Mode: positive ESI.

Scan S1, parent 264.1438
{"ms2": [[56.050, 8, "C3H6N+"], [67.054, 6, "C5H7+ (C6H15NO6 lost)"], [68.049, 4], [69.070, 8, "C5H9+ (C6H13NO6 lost)"], [70.065, 41, "C4H8N+ (C7H14O6 lost)"], [72.081, 9, "C4H10N+ (C7H12O6 lost)"], [81.070, 7, "C6H9+ (C5H13NO6 lost)"], [84.044, 20, "C4H6NO+ (C7H16O5 lost)"], [84.081, 20, "C5H10N+ (C6H12O6 lost)"], [85.028, 34, "C4H5O2+ (C7H17NO4 lost)"], [86.032, 9], [86.096, 44, "C5H12N+ (C6H10O6 lost)"], [87.031, 24], [88.039, 10, "C3H6NO2+ (C8H16O4 lost)"], [95.086, 8, "C7H11+ (C4H11NO6 lost)"], [98.096, 9, "C6H12N+ (C5H10O6 lost)"], [99.044, 4, "C5H7O2+ (C6H15NO4 lost)"], [108.044, 4], [110.071, 17], [120.081, 17, "C8H10N+ (C3H12O6 lost)"], [128.107, 6, "C7H14NO+ (C4H8O5 lost)"], [129.102, 4], [131.058, 19], [134.019, 10], [142.032, 6], [143.036, 15], [146.982, 8], [168.964, 8], [182.117, 22, "C10H16NO2+ (CH6O4 lost)"], [200.128, 75, "C10H18NO3+ (CH2O2 + H2O lost)"], [206.055, 14], [218.138, 21, "C10H20NO4+ (CH2O2 lost)"], [228.123, 63, "C11H18NO4+ (2 H2O lost)"], [245.968, 8], [246.133, 100, "C11H20NO5+ (H2O lost)"], [246.230, 4]]}
What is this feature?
C11H22NO6+; most likely C11H21NO6 as [M+H]+. No structure assigned. Class: Carboxylic acids and derivatives. Confidence 0.96. RT = 0.5 min.
Structure candidates for C11H21NO6 [M+H]+, most likely first: CC(C)CC(NCC(=O)C(O)C(O)CO)C(=O)O, p=0.42; CC(C)CC(NCC1(O)OCC(O)C1O)C(=O)O (in silico), p=0.06; CCC(C)C(NCC(=O)C(O)C(O)CO)C(=O)O, p=0.04; other, p=0.48

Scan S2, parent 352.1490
{"ms2": [[56.050, 1, "C3H6N+"], [70.029, 2], [70.065, 13, "C4H8N+"], [72.081, 12, "C4H10N+"], [84.044, 13, "C4H6NO+"], [84.081, 10, "C5H10N+"], [86.096, 10, "C5H12N+"], [88.039, 4], [91.054, 2], [96.044, 2, "C5H6NO+"], [102.055, 6, "C4H8NO2+"], [103.054, 2], [110.071, 5, "C5H8N3+"], [115.087, 1], [116.070, 2, "C5H10NO2+"], [120.081, 100, "C8H10N+"], [129.102, 3, "C6H13N2O+"], [130.065, 2], [131.049, 1, "C9H7O+"], [136.063, 1], [136.076, 7, "C8H10NO+"], [141.066, 22, "C6H9N2O2+"], [143.118, 1, "C7H15N2O+"], [148.060, 2], [155.083, 1], [159.076, 13, "C6H11N2O3+ (C10H11NO3 lost)"], [162.055, 3], [166.086, 35, "C9H12NO2+ (C7H10N2O4 lost)"], [175.086, 2], [177.103, 7], [187.071, 16, "C7H11N2O4+ (C9H11NO2 lost)"], [223.107, 1, "C11H15N2O3+ (C5H7NO3 lost)"], [235.107, 6], [256.944, 2], [274.958, 1], [281.112, 3]]}
Identity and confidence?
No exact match. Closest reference: Glu-Val-Phe, CC(C)C(NC(=O)C(N)CCC(=O)O)C(=O)NC(Cc1ccccc1)C(=O)O ([M+H]+ 394.1973), shifted by -42.0470 (-C3H6). Ion C16H22N3O6+, neutral C16H21N3O6. The formula is firmer than the structure. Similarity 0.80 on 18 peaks. RT = 1.3 min

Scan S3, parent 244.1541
{"ms2": [[55.055, 12, "C4H7+ (C8H15NO4 lost)"], [55.934, 4], [56.050, 2], [57.070, 7, "C4H9+ (C8H13NO4 lost)"], [60.081, 4], [62.060, 2], [67.054, 2], [69.070, 5, "C5H9+ (C7H13NO4 lost)"], [70.065, 24, "C4H8N+ (C8H14O4 lost)"], [72.081, 18, "C4H10N+ (C8H12O4 lost)"], [79.054, 2], [81.033, 2], [81.070, 6, "C6H9+ (C6H13NO4 lost)"], [83.049, 10, "C5H7O+ (C7H15NO3 lost)"], [83.085, 6, "C6H11+ (C6H11NO4 lost)"], [84.044, 9, "C4H6NO+ (C8H16O3 lost)"], [84.081, 21, "C5H10N+ (C7H12O4 lost)"], [85.028, 95, "C4H5O2+ (C8H17NO2 lost)"], [86.096, 19, "C5H12N+ (C7H10O4 lost)"], [93.070, 2], [95.085, 2], [97.064, 1], [101.059, 4], [107.085, 3], [112.050, 100], [116.070, 3], [120.081, 2], [129.102, 16], [130.086, 2], [163.148, 4], [180.175, 5], [185.081, 17, "C9H13O4+ (C3H9N lost)"], [208.169, 3], [213.931, 2], [226.180, 27], [244.153, 30, "C12H22NO4+ (precursor)"]]}
What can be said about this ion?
[M+H]+ of CAR 5:1, C12H21NO4 (rule-based lipid annotation). Double-bond position and branching are not determined. RT = 1.5 min

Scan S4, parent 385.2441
{"ms2": [[55.054, 2], [56.050, 2], [60.045, 2], [69.070, 1], [70.065, 100, "C4H8N+"], [72.081, 19, "C4H10N+"], [84.044, 3], [84.081, 8, "C5H10N+"], [86.096, 23, "C5H12N+"], [102.055, 1], [110.071, 6, "C5H8N3+"], [116.070, 4], [120.081, 2], [129.102, 5, "C6H13N2O+"], [141.102, 1], [143.118, 2], [159.113, 1], [169.133, 2], [171.112, 1], [175.107, 4], [183.149, 35, "C10H19N2O+"], [185.164, 2], [197.128, 1], [201.123, 1], [211.144, 25, "C11H19N2O2+ (C7H14N2O3 lost)"], [213.159, 1], [215.140, 1], [288.191, 1], [310.212, 5, "C16H28N3O3+ (C2H5NO2 lost)"], [385.246, 11, "C18H33N4O5+ (precursor)"]]}
Which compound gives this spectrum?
C18H33N4O5+; most likely C18H32N4O5 as [M+H]+. No structure assigned. Class: Polypeptides. Confidence 0.98. RT = 2.2 min.
Structure candidates for C18H32N4O5 [M+H]+, most likely first: CCC(C)C(NC(=O)C1CCCN1)C(=O)NC(C(=O)NCC(=O)O)C(C)C (in silico), p=0.14; CC(C)CC(NC(=O)C1CCCN1)C(=O)NC(C(=O)NCC(=O)O)C(C)C (in silico), p=0.07; other, p=0.79

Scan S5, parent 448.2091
{"ms2": [[55.018, 2], [55.055, 3], [56.050, 6, "C3H6N+"], [58.995, 9, "C2H3S+"], [67.054, 10, "C5H7+"], [69.070, 2], [70.065, 7, "C4H8N+"], [76.021, 20, "C2H6NS+"], [81.070, 21, "C6H9+"], [84.044, 21, "C4H6NO+"], [86.006, 6, "C3H4NS+"], [86.096, 7, "C5H12N+"], [87.026, 5, "C4H7S+"], [91.054, 2], [95.086, 3], [97.101, 2], [102.055, 5, "C4H8NO2+"], [116.016, 20, "C4H6NOS+"], [119.086, 2], [123.117, 3], [130.050, 6, "C5H8NO3+"], [140.143, 9, "C9H18N+"], [144.011, 8, "C5H6NO2S+"], [162.022, 17, "C5H8NO3S+"], [172.115, 2], [179.048, 10], [198.131, 19, "C11H20NS+"], [198.149, 7, "C11H20NO2+"], [199.114, 2], [216.141, 12, "C11H22NOS+"], [258.116, 3], [301.157, 100, "C14H25N2O3S+ (C5H9NO4 lost)"], [355.168, 5, "C17H27N2O4S+ (C2H7NO3 lost)"], [370.191, 2], [373.179, 2], [448.213, 7, "C19H34N3O7S+ (precursor)"]]}
Best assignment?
C19H34N3O7S+; most likely C19H33N3O7S as [M+H]+. No structure assigned. Class: Carboxylic acids and derivatives. Confidence 0.91. RT = 2.5 min.
Structure candidates for C19H33N3O7S [M+H]+, most likely first: CCCCCCC(CC=O)SCC(NC(=O)CCC(N)C(=O)O)C(=O)NCC(=O)O, p=0.42; CCCCCCCC(C=O)SCC(NC(=O)CCC(N)C(=O)O)C(=O)NCC(=O)O (in silico), p=0.04; other, p=0.54

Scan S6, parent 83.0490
{"ms2": [[53.039, 7, "C4H5+ (CH2O lost)"], [55.055, 100, "C4H7+ (CO lost)"], [56.050, 2], [83.049, 13, "C5H7O+ (precursor)"]]}
What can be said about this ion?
Composition C5H7O+; not identified further. Confidence 1.00. RT = 2.5 min

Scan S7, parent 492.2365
{"ms2": [[55.018, 11, "C3H3O+"], [57.070, 59, "C4H9+"], [69.070, 9, "C5H9+"], [70.065, 8, "C4H8N+"], [71.085, 100, "C5H11+"], [74.006, 5, "C2H4NS+"], [76.021, 6, "C2H6NS+"], [84.044, 23, "C4H6NO+"], [84.081, 9, "C5H10N+"], [85.011, 21, "C4H5S+"], [86.096, 10, "C5H12N+"], [102.037, 6, "C4H8NS+"], [104.107, 6, "C5H14NO+"], [105.000, 33, "C3H5O2S+"], [112.112, 6, "C7H14N+"], [113.005, 23, "C5H5OS+"], [113.132, 13, "C8H17+"], [116.016, 29, "C4H6NOS+"], [126.022, 5, "C2H8NO3S+"], [129.065, 15, "C5H9N2O2+"], [129.139, 8, "C7H17N2+"], [130.032, 35, "C5H8NOS+"], [130.049, 7, "C5H8NO3+"], [144.011, 21, "C5H6NO2S+"], [148.043, 10, "C5H10NO2S+"], [158.027, 5, "C6H8NO2S+"], [216.032, 20, "C8H10NO4S+"], [217.126, 9, "C11H21O2S+"], [233.059, 6], [234.043, 17, "C8H12NO5S+"], [260.168, 32, "C13H26NO2S+"], [309.086, 5], [346.168, 36, "C16H28NO5S+ (C5H10N2O3 lost)"], [363.194, 88, "C16H31N2O5S+ (C5H7NO3 lost)"], [417.205, 32, "C19H33N2O6S+ (C2H5NO2 lost)"], [492.236, 11, "C21H38N3O8S+ (precursor)"]]}
Best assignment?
C21H38N3O8S+; most likely C21H37N3O8S as [M+H]+. No structure assigned. Class: Carboxylic acids and derivatives. Confidence 0.97. RT = 2.6 min.
Structure candidates for C21H37N3O8S [M+H]+, most likely first: CCCCC(CC)COC(=O)CCSCC(NC(=O)CCC(N)C(=O)O)C(=O)NCC(=O)O (in silico), p=0.13; CCCCCCCCOC(=O)CCSCC(NC(=O)CCC(N)C(=O)O)C(=O)NCC(=O)O (in silico), p=0.04; other, p=0.83

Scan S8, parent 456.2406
{"ms2": [[55.055, 14, "C4H7+"], [59.049, 15, "C3H7O+"], [60.081, 21, "C3H10N+"], [67.054, 21, "C5H7+"], [69.070, 14, "C5H9+"], [70.065, 16, "C4H8N+"], [71.086, 28, "C5H11+"], [79.054, 23, "C6H7+"], [81.070, 29, "C6H9+"], [85.028, 30, "C4H5O2+"], [86.096, 64, "C5H12N+"], [88.022, 18, "C3H6NS+"], [91.054, 29, "C7H7+"], [93.070, 23, "C7H9+"], [95.085, 11, "C7H11+"], [104.107, 100, "C5H14NO+"], [105.070, 19, "C8H9+"], [117.069, 17, "C9H9+"], [119.085, 16, "C9H11+"], [125.000, 32], [129.070, 12, "C10H9+"], [131.086, 21, "C10H11+"], [132.011, 31, "C4H6NO2S+"], [133.101, 14, "C10H13+"], [134.027, 11, "C4H8NO2S+"], [148.043, 30, "C5H10NO2S+"], [157.101, 15, "C12H13+"], [161.096, 21, "C11H13O+"], [175.111, 13, "C12H15O+"], [184.073, 68, "C9H12O4+•"], [273.184, 21, "C18H25O2+ (C5H13NO4S lost)"], [291.195, 50, "C18H27O3+ (C5H11NO3S lost)"], [305.210, 19, "C19H29O3+ (C4H9NO3S lost)"], [309.205, 16, "C18H29O4+ (C5H9NO2S lost)"], [438.229, 12, "C23H36NO5S+ (H2O lost)"], [456.241, 32, "C23H38NO6S+ (precursor)"]]}
Which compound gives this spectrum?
Ion C23H38NO6S+; neutral C23H37NO6S, RDBE 6; structure open. RT = 2.6 min

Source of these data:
Sample origin: Mus musculus
Mass spectrometer: Q Exactive
Preparation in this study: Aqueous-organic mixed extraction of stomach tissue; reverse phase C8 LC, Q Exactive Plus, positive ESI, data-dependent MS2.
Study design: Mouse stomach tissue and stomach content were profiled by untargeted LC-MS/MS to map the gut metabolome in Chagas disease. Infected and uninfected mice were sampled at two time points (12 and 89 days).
Sample: material: stomach tissue; time: 12 days; health: Chagas disease (infected); method: C8 reverse phase, positive ESI, Q Exactive Plus, ddMS2; stomach position: left
Project: Mice GIMap Stomach Positive
